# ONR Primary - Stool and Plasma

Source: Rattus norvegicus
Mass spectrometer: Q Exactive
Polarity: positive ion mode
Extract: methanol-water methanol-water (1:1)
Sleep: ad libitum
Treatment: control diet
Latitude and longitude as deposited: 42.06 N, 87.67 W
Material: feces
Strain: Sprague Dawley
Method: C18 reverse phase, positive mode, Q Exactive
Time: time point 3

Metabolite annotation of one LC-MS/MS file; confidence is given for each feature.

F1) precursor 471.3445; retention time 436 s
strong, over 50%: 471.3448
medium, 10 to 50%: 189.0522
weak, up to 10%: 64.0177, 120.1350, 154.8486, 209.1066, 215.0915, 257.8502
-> Unknown.

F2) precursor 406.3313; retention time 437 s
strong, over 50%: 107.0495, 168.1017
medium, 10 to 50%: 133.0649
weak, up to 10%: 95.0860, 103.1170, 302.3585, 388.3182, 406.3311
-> Likely formula C25H43NO3 ([M+H]+, ion C25H44NO3+). Estimated probability 1.00.
Fragment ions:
- 406.3311 C25H44NO3+ precursor
- 168.1017 C9H14NO2+
- 133.0649 C9H9O+
- 107.0495 C7H7O+
- 95.0860 C7H11+
Chance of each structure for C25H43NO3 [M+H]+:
- 17% CCCCCCCCCCCCCCCC(=O)NC(CO)Cc1ccc(O)cc1 (in silico)
- 83% not listed

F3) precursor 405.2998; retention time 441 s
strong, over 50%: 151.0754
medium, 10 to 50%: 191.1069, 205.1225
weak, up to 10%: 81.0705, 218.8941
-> Best ion formula, uncertain: C25H41O4+. Estimated probability 0.84.
Fragment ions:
- 205.1225 C13H17O2+
- 191.1069 C12H15O2+
- 151.0754 C9H11O2+
- 81.0705 C6H9+
Chance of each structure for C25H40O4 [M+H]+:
- 13% 11'-Carboxy-gamma-chromanol, Cc1c(O)cc2c(c1C)OC(C)(CCCC(C)CCCC(C)CCC(=O)O)CC2
- 87% not listed

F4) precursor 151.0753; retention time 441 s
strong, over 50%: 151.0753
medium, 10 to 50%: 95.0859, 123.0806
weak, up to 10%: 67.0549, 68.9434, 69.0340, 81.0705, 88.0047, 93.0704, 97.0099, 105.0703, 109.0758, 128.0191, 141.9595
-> The ion is C9H11O2+. Estimated probability 1.00.
Fragment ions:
- 151.0753 C9H11O2+ precursor
- 123.0806 C8H11O+ loss of CO
- 105.0703 C8H9+ loss of CH2O2
- 95.0859 C7H11+ loss of C2O2
- 93.0704 C7H9+ loss of C2H2O2
- 81.0705 C6H9+ loss of C3H2O2
- 69.0340 C4H5O+ loss of C5H6O
- 67.0549 C5H7+ loss of C4H4O2
Chance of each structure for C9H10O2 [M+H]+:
- 12% 2-Ethyl-4-(2-furanyl)-2-propenal, CCC(C=O)=Cc1ccco1
- 6% 2-methyl-3-(3-methylfuran-2-yl)prop-2-enal, CC(C=O)=Cc1occc1C
- 82% not listed

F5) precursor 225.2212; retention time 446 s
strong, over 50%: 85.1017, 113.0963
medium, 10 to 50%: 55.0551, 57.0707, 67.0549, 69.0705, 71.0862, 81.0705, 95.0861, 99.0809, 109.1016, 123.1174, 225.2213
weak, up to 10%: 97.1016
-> The ion is C15H29O+. Estimated probability 0.99.
Fragment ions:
- 225.2213 C15H29O+ precursor
- 123.1174 C9H15+ loss of C6H14O
- 113.0963 C7H13O+ loss of C8H16
- 109.1016 C8H13+ loss of C7H16O
- 99.0809 C6H11O+ loss of C9H18
- 97.1016 C7H13+ loss of C8H16O
- 95.0861 C7H11+ loss of C8H18O
- 85.1017 C6H13+ loss of C9H16O
- 81.0705 C6H9+ loss of C9H20O
- 71.0862 C5H11+ loss of C10H18O
- 69.0705 C5H9+ loss of C10H20O
- 67.0549 C5H7+ loss of C10H22O
- 57.0707 C4H9+ loss of C11H20O
- 55.0551 C4H7+ loss of C11H22O

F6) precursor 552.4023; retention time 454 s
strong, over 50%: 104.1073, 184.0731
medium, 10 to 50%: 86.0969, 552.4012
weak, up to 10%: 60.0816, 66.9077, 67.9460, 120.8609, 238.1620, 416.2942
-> LPC 20:0, C28H58NO7P, [M+H]+; lysophosphatidylcholine by its class-specific fragments.
Fragment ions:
- 552.4012 C28H59NO7P+ precursor
- 184.0731 C5H15NO4P+
- 104.1073 C5H14NO+
- 86.0969 C5H12N+
- 60.0816 C3H10N+

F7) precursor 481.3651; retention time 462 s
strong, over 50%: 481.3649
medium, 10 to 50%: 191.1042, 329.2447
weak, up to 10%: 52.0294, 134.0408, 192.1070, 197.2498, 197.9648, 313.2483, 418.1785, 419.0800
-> No annotation.

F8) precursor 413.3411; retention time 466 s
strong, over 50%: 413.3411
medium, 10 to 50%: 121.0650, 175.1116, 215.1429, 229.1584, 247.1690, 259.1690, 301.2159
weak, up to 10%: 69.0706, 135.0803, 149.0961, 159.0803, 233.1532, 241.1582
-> The ion is C28H45O2+. Estimated probability 0.97.
Fragment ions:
- 413.3411 C28H45O2+ precursor
- 301.2159 C20H29O2+ loss of C8H16
- 259.1690 C17H23O2+ loss of C11H22
- 247.1690 C16H23O2+ loss of C12H22
- 241.1582 C17H21O+ loss of C11H24O
- 233.1532 C15H21O2+ loss of C13H24
- 229.1584 C16H21O+ loss of C12H24O
- 215.1429 C15H19O+ loss of C13H26O
- 175.1116 C12H15O+
- 159.0803 C11H11O+
- 149.0961 C10H13O+
- 135.0803 C9H11O+
- 121.0650 C8H9O+
- 69.0706 C5H9+

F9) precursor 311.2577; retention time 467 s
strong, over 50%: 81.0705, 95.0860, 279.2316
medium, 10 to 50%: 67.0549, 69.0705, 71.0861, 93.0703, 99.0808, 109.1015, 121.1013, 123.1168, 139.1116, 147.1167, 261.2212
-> The ion is C19H35O3+. Class: Fatty Acyls. Estimated probability 1.00.
Fragment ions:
- 279.2316 C18H31O2+ loss of CH4O
- 261.2212 C18H29O+ loss of CH6O2
- 147.1167 C11H15+ loss of C8H20O3
- 139.1116 C9H15O+ loss of C10H20O2
- 123.1168 C9H15+ loss of C10H20O3
- 121.1013 C9H13+ loss of C10H22O3
- 109.1015 C8H13+
- 99.0808 C6H11O+
- 95.0860 C7H11+
- 93.0703 C7H9+
- 81.0705 C6H9+
- 71.0861 C5H11+
- 69.0705 C5H9+
- 67.0549 C5H7+

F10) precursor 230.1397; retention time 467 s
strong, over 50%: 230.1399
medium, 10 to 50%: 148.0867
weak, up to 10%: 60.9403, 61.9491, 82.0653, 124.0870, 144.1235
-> The ion is C12H16N5+. Estimated probability 0.91.
Fragment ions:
- 230.1399 C12H16N5+ precursor
- 148.0867 C8H10N3+ loss of C4H6N2
- 124.0870 C6H10N3+ loss of C6H6N2
- 82.0653 C5H8N+ loss of C7H8N4

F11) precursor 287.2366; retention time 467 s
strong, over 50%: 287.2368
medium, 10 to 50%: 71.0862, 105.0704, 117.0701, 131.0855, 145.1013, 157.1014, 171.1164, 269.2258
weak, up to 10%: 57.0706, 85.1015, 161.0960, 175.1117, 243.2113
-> The ion is C20H31O+. Estimated probability 1.00.
Fragment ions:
- 287.2368 C20H31O+ precursor
- 269.2258 C20H29+ loss of H2O
- 243.2113 C18H27+ loss of C2H4O
- 175.1117 C12H15O+ loss of C8H16
- 171.1164 C13H15+ loss of C7H16O
- 161.0960 C11H13O+ loss of C9H18
- 157.1014 C12H13+ loss of C8H18O
- 145.1013 C11H13+ loss of C9H18O
- 131.0855 C10H11+ loss of C10H20O
- 117.0701 C9H9+ loss of C11H22O
- 105.0704 C8H9+ loss of C12H22O
- 85.1015 C6H13+
- 71.0862 C5H11+
- 57.0706 C4H9+

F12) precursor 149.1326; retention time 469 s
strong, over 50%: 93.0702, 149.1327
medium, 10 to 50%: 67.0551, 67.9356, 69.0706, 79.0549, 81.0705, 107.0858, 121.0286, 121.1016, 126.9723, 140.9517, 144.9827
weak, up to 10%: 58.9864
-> The ion is C11H17+. Estimated probability 1.00.
Fragment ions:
- 149.1327 C11H17+ precursor
- 121.1016 C9H13+ loss of C2H4
- 107.0858 C8H11+ loss of C3H6
- 93.0702 C7H9+ loss of C4H8
- 81.0705 C6H9+ loss of C5H8
- 79.0549 C6H7+ loss of C5H10
- 69.0706 C5H9+ loss of C6H8
- 67.0551 C5H7+ loss of C6H10

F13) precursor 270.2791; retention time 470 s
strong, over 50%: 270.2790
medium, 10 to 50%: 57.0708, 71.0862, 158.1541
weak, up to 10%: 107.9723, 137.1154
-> Likely formula C17H35NO ([M+H]+, ion C17H36NO+). Estimated probability 0.97.
Fragment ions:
- 270.2790 C17H36NO+ precursor
- 158.1541 C9H20NO+ loss of C8H16
- 71.0862 C5H11+ loss of C12H25NO
- 57.0708 C4H9+
Chance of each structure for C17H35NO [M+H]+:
- 28% N,N-bis(2-ethylhexyl)formamide, CCCCC(CC)CN(C=O)CC(CC)CCCC
- 6% N,N-dioctylformamide, CCCCCCCCN(C=O)CCCCCCCC
- 4% N-octylnonanamide, CCCCCCCCNC(=O)CCCCCCCC
- 62% not listed

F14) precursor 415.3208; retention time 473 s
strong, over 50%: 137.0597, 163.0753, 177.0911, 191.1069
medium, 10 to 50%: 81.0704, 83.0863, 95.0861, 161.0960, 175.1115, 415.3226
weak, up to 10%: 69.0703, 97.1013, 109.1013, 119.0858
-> The ion is C27H43O3+. Estimated probability 0.99.
Fragment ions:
- 415.3226 C27H43O3+ precursor
- 191.1069 C12H15O2+
- 177.0911 C11H13O2+
- 175.1115 C12H15O+
- 163.0753 C10H11O2+
- 161.0960 C11H13O+
- 137.0597 C8H9O2+
- 119.0858 C9H11+
- 109.1013 C8H13+
- 97.1013 C7H13+
- 95.0861 C7H11+
- 83.0863 C6H11+
- 81.0704 C6H9+
- 69.0703 C5H9+
Chance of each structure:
- 24% Cc1cc(O)cc2c1OC(C)(CCCC(C)CCCC(C)CCCC(C)C(=O)O)CC2 as [M+H-H2O]+
- 4% CC(C)=CCC(=O)C(C)CCCC(C)CCCC1(C)CCc2cc(O)cc(C)c2O1 as [M+H]+ (in silico)
- 72% not listed

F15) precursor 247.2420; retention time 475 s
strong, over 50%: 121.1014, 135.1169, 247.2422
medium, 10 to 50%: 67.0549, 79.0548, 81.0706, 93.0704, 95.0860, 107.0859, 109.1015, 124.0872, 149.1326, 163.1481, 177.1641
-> The ion is C18H31+. Estimated probability 1.00.
Fragment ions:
- 247.2422 C18H31+ precursor
- 177.1641 C13H21+ loss of C5H10
- 163.1481 C12H19+ loss of C6H12
- 149.1326 C11H17+ loss of C7H14
- 135.1169 C10H15+ loss of C8H16
- 121.1014 C9H13+ loss of C9H18
- 109.1015 C8H13+ loss of C10H18
- 107.0859 C8H11+ loss of C10H20
- 95.0860 C7H11+ loss of C11H20
- 93.0704 C7H9+ loss of C11H22
- 81.0706 C6H9+ loss of C12H22
- 79.0548 C6H7+ loss of C12H24
- 67.0549 C5H7+ loss of C13H24

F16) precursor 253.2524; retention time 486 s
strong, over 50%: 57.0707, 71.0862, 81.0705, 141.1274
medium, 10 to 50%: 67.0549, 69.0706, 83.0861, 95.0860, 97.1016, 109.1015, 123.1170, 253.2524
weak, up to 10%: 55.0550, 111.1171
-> The ion is C17H33O+. Estimated probability 1.00.
Fragment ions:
- 253.2524 C17H33O+ precursor
- 141.1274 C9H17O+ loss of C8H16
- 123.1170 C9H15+ loss of C8H18O
- 111.1171 C8H15+ loss of C9H18O
- 109.1015 C8H13+ loss of C9H20O
- 97.1016 C7H13+ loss of C10H20O
- 95.0860 C7H11+ loss of C10H22O
- 83.0861 C6H11+ loss of C11H22O
- 81.0705 C6H9+ loss of C11H24O
- 71.0862 C5H11+ loss of C12H22O
- 69.0706 C5H9+ loss of C12H24O
- 67.0549 C5H7+ loss of C12H26O
- 57.0707 C4H9+ loss of C13H24O
- 55.0550 C4H7+ loss of C13H26O

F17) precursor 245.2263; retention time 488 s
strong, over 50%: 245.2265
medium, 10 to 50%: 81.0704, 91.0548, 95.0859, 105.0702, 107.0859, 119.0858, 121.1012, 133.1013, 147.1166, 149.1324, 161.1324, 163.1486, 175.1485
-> The ion is C18H29+. Estimated probability 1.00.
Fragment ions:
- 245.2265 C18H29+ precursor
- 175.1485 C13H19+ loss of C5H10
- 163.1486 C12H19+ loss of C6H10
- 161.1324 C12H17+ loss of C6H12
- 149.1324 C11H17+ loss of C7H12
- 147.1166 C11H15+ loss of C7H14
- 133.1013 C10H13+ loss of C8H16
- 121.1012 C9H13+ loss of C9H16
- 119.0858 C9H11+ loss of C9H18
- 107.0859 C8H11+ loss of C10H18
- 105.0702 C8H9+ loss of C10H20
- 95.0859 C7H11+ loss of C11H18
- 91.0548 C7H7+ loss of C11H22
- 81.0704 C6H9+ loss of C12H20

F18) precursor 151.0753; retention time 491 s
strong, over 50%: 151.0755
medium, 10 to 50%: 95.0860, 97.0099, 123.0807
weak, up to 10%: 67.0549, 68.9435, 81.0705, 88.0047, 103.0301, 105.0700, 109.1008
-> The ion is C9H11O2+. Estimated probability 0.99.
Fragment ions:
- 151.0755 C9H11O2+ precursor
- 123.0807 C8H11O+ loss of CO
- 105.0700 C8H9+ loss of CH2O2
- 95.0860 C7H11+ loss of C2O2
- 81.0705 C6H9+ loss of C3H2O2
- 67.0549 C5H7+ loss of C4H4O2

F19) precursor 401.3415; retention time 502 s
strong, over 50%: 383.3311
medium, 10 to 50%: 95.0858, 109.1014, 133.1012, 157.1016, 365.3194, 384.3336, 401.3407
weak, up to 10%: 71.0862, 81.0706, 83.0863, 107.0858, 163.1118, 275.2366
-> The ion is C27H45O2+. Estimated probability 1.00.
Fragment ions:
- 401.3407 C27H45O2+ precursor
- 383.3311 C27H43O+ loss of H2O
- 275.2366 C19H31O+ loss of C8H14O
- 163.1118 C11H15O+
- 157.1016 C12H13+
- 133.1012 C10H13+
- 109.1014 C8H13+
- 107.0858 C8H11+
- 95.0858 C7H11+
- 83.0863 C6H11+
- 81.0706 C6H9+
- 71.0862 C5H11+

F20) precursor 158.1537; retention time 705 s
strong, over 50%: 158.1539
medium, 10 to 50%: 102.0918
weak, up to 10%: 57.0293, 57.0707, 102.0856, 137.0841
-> Likely formula C9H19NO ([M+H]+, ion C9H20NO+). Estimated probability 0.91.
Fragment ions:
- 158.1539 C9H20NO+ precursor
- 102.0918 C5H12NO+ loss of C4H8
- 57.0707 C4H9+ loss of C5H11NO
Chance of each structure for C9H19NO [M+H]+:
- 30% N,N-dibutylformamide, CCCCN(C=O)CCCC
- 6% N-tert-butyl-2,2-dimethylpropanamide, CC(C)(C)NC(=O)C(C)(C)C
- 64% not listed
